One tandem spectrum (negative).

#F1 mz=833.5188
78.9589; 93 "O3P-" | 96.9696; 20 "H2O4P-" | 152.9960; 16 "C3H6O5P-" | 223.0014; 6 "C6H8O7P-" |
241.0121; 23 "C6H10O8P-" | 255.2331; 36 "C16H31O2-" | 279.2331; 24 "C18H31O2-" | 391.2256; 10 "C19H36O6P-" |
553.2783; 9 "C25H46O11P-" | 833.5192; 100 "C43H78O13P- (precursor)"
Head-group and chain ions give phosphatidylinositol: PI 16:0_18:2, C43H79O13P, [M-H]-.
